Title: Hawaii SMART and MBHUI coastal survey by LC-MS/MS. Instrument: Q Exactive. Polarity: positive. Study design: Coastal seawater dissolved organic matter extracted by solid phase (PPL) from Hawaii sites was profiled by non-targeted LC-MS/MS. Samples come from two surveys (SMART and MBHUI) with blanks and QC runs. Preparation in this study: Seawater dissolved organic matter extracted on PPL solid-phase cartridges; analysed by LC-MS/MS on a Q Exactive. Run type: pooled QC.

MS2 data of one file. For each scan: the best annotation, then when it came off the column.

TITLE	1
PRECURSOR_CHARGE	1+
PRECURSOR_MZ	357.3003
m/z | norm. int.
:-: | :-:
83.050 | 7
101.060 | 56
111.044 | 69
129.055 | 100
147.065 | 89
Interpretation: C21H41O4+; most likely C21H40O4 as [M+H]+. No structure assigned. Likely class: Fatty Acyls. Eluted at 6.8 min.
Peaks: 147.065 = C6H11O4+ | 129.055 = C6H9O3+ | 111.044 = C6H7O2+ | 101.060 = C5H9O2+ | 83.050 = C5H7O+

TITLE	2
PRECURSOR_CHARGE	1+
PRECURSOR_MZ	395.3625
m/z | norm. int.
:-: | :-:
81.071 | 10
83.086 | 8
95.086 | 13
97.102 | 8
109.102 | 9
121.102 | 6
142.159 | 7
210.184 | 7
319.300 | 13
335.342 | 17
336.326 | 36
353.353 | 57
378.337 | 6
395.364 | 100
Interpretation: Composition C24H47N2O2+; not identified further. Eluted at 6.5 min.
Peaks: 395.364 = precursor | 378.337 = C24H44NO2+ loss of NH3 | 353.353 = C22H45N2O+ loss of C2H2O | 336.326 = C22H42NO+ loss of C2H5NO | 335.342 = C22H43N2+ loss of C2H4O2 | 319.300 = C22H39O+ loss of C2H8N2O | 142.159 = C9H20N+ | 121.102 = C9H13+ | 109.102 = C8H13+ | 97.102 = C7H13+ | 95.086 = C7H11+ | 83.086 = C6H11+ | 81.071 = C6H9+

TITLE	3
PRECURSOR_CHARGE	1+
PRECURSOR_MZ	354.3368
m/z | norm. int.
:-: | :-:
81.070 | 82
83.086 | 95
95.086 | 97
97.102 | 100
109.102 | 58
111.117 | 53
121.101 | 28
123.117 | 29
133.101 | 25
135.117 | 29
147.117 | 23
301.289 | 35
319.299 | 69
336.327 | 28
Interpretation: Composition C22H44NO2+; not identified further. Eluted at 6.8 min.
Peaks: 336.327 = C22H42NO+ loss of H2O | 147.117 = C11H15+ | 135.117 = C10H15+ | 133.101 = C10H13+ | 123.117 = C9H15+ | 121.101 = C9H13+ | 111.117 = C8H15+ | 109.102 = C8H13+ | 97.102 = C7H13+ | 95.086 = C7H11+ | 83.086 = C6H11+ | 81.070 = C6H9+

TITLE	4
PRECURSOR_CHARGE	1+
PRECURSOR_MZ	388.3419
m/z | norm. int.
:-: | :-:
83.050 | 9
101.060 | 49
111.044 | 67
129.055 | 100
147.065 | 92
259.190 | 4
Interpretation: Composition C22H46NO4+; not identified further. Likely class: Fatty Acyls. Eluted at 7.1 min.
Peaks: 147.065 = C6H11O4+ | 129.055 = C6H9O3+ | 111.044 = C6H7O2+ | 101.060 = C5H9O2+ | 83.050 = C5H7O+

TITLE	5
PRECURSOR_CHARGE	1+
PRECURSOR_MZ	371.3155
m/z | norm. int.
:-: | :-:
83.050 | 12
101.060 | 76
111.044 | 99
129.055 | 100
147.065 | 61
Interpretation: C22H43O4+; most likely C22H42O4 as [M+H]+. No structure assigned. Likely class: Fatty Acyls. Eluted at 7.1 min.
Ranked candidates for C22H42O4 [M+H]+: 30% Di(2-ethylhexyl) adipate, CCCCC(CC)COC(=O)CCCCC(=O)OCC(CC)CCCC | 5% bis(2,2,4-trimethylpentyl) hexanedioate, CC(C)CC(C)(C)COC(=O)CCCCC(=O)OCC(C)(C)CC(C)C | 4% Dioctyl adipate, CCCCCCCCOC(=O)CCCCC(=O)OCCCCCCCC | 61% other
Peaks: 147.065 = C6H11O4+ | 129.055 = C6H9O3+ | 111.044 = C6H7O2+ | 101.060 = C5H9O2+ | 83.050 = C5H7O+

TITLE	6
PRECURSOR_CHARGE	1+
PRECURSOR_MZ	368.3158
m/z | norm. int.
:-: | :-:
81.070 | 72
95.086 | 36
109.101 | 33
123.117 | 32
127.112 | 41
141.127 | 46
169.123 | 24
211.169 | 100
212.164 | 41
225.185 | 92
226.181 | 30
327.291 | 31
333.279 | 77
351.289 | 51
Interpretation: Composition C22H42NO3+; not identified further. Eluted at 6.5 min.
Peaks: 327.291 = C20H39O3+ loss of C2H3N | 226.181 = C13H24NO2+ | 225.185 = C14H25O2+ | 212.164 = C12H22NO2+ | 211.169 = C13H23O2+ | 169.123 = C10H17O2+ | 141.127 = C9H17O+ | 127.112 = C8H15O+ | 123.117 = C9H15+ | 109.101 = C8H13+ | 95.086 = C7H11+ | 81.070 = C6H9+

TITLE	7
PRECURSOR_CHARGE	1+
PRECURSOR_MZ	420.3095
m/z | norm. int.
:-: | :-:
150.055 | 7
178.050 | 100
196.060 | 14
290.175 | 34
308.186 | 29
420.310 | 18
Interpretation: C25H42NO4+; most likely C25H41NO4 as [M+H]+. No structure assigned. Eluted at 7.1 min.
Ranked candidates for C25H41NO4 [M+H]+: 48% dioctyl 2,6-dimethylpyridine-3,5-dicarboxylate, CCCCCCCCOC(=O)c1cc(C(=O)OCCCCCCCC)c(C)nc1C | 5% CCCCC(CC)COC(=O)c1cc(C(=O)OCC(CC)CCCC)c(C)nc1C (in silico) | 47% other
Peaks: 420.310 = precursor | 308.186 = C17H26NO4+ | 290.175 = C17H24NO3+ | 196.060 = C9H10NO4+ | 178.050 = C9H8NO3+ | 150.055 = C8H8NO2+

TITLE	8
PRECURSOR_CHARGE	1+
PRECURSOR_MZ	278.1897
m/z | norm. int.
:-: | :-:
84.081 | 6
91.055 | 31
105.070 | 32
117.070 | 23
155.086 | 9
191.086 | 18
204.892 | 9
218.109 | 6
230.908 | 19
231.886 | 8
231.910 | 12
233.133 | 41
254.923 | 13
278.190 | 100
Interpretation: Composition C20H24N+; not identified further. Likely class: Dibenzocycloheptenes. Eluted at 7.6 min.
Peaks: 278.190 = precursor | 233.133 = C18H17+ loss of C2H7N | 218.109 = C17H14+• | 191.086 = C15H11+ loss of C5H13N | 155.086 = C12H11+ | 117.070 = C9H9+ | 105.070 = C8H9+ | 91.055 = C7H7+ | 84.081 = C5H10N+

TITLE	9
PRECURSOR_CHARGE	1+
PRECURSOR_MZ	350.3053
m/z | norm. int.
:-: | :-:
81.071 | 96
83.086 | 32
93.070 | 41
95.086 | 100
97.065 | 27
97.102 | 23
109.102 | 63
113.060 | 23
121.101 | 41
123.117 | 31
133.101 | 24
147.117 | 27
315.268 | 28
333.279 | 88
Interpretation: Composition C22H40NO2+; not identified further. Eluted at 6.7 min.
Peaks: 333.279 = C22H37O2+ loss of NH3 | 147.117 = C11H15+ | 133.101 = C10H13+ | 123.117 = C9H15+ | 121.101 = C9H13+ | 113.060 = C6H9O2+ | 109.102 = C8H13+ | 97.102 = C7H13+ | 97.065 = C6H9O+ | 95.086 = C7H11+ | 93.070 = C7H9+ | 83.086 = C6H11+ | 81.071 = C6H9+

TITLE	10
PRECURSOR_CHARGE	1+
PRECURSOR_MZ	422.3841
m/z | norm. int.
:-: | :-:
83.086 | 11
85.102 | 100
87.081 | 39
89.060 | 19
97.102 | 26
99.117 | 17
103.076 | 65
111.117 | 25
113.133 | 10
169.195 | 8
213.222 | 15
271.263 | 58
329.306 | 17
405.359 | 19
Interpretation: C23H52NO5+; most likely C23H48O5 as [M+NH4]+. No structure assigned. Likely class: Organooxygen compounds. Eluted at 6.7 min.
Ranked candidates for C23H48O5 [M+NH4]+: 17% CCCCCCCCCCCCOCCOCC(C)OCC(C)OCC(C)O (in silico) | 83% other
Peaks: 405.359 = C23H49O5+ loss of NH3 | 329.306 = C20H41O3+ loss of C3H11NO2 | 213.222 = C14H29O+ | 169.195 = C12H25+ | 113.133 = C8H17+ | 111.117 = C8H15+ | 103.076 = C5H11O2+ | 99.117 = C7H15+ | 97.102 = C7H13+ | 87.081 = C5H11O+ | 85.102 = C6H13+ | 83.086 = C6H11+

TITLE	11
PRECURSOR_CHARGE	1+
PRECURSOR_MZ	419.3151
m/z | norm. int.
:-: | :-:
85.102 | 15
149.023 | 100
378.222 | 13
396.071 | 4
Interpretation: C26H43O4+; most likely C26H42O4 as [M+H]+. No structure assigned. Likely class: Benzene and substituted derivatives. Eluted at 7.7 min.
Ranked candidates for C26H42O4 [M+H]+: 30% Diisononyl phthalate, CC(C)CCCCCCOC(=O)c1ccccc1C(=O)OCCCCCCC(C)C | 10% Dinonyl phthalate, CCCCCCCCCOC(=O)c1ccccc1C(=O)OCCCCCCCCC | 8% Octyl decyl phthalate, CCCCCCCCCCOC(=O)c1ccccc1C(=O)OCCCCCCCC | 6% 2-octadecoxycarbonylbenzoic acid, CCCCCCCCCCCCCCCCCCOC(=O)c1ccccc1C(=O)O | 4% 1-O-dodecyl 2-O-(4-methylpentyl) benzene-1,2-dicarboxylate, CCCCCCCCCCCCOC(=O)c1ccccc1C(=O)OCCCC(C)C | 42% other
Peaks: 149.023 = C8H5O3+ | 85.102 = C6H13+

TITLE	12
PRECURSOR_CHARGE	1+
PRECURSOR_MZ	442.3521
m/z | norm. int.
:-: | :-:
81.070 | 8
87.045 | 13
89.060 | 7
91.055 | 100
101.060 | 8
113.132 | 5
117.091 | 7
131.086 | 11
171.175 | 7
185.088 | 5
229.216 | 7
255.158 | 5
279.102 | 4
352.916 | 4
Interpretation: Tentative composition C25H48NO5+. Eluted at 6.5 min.
Peaks: 229.216 = C14H29O2+ | 171.175 = C11H23O+ | 131.086 = C10H11+ | 117.091 = C6H13O2+ | 113.132 = C8H17+ | 101.060 = C5H9O2+ | 91.055 = C7H7+ | 87.045 = C4H7O2+ | 81.070 = C6H9+

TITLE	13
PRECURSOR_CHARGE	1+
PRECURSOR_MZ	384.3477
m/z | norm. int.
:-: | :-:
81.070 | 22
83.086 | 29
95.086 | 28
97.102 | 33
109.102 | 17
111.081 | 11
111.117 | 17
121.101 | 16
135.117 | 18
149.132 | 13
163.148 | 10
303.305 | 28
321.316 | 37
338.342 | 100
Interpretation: C23H46NO3+; most likely C23H45NO3 as [M+H]+. No structure assigned. Eluted at 6.7 min.
Ranked candidates for C23H45NO3 [M+H]+: 14% 23-amino-23-oxotricosanoic acid, NC(=O)CCCCCCCCCCCCCCCCCCCCCC(=O)O | 86% other
Peaks: 338.342 = C22H44NO+ loss of CH2O2 | 321.316 = C22H41O+ loss of CH5NO2 | 303.305 = C22H39+ loss of CH7NO3 | 163.148 = C12H19+ | 149.132 = C11H17+ | 135.117 = C10H15+ | 121.101 = C9H13+ | 111.117 = C8H15+ | 111.081 = C7H11O+ | 109.102 = C8H13+ | 97.102 = C7H13+ | 95.086 = C7H11+ | 83.086 = C6H11+ | 81.070 = C6H9+
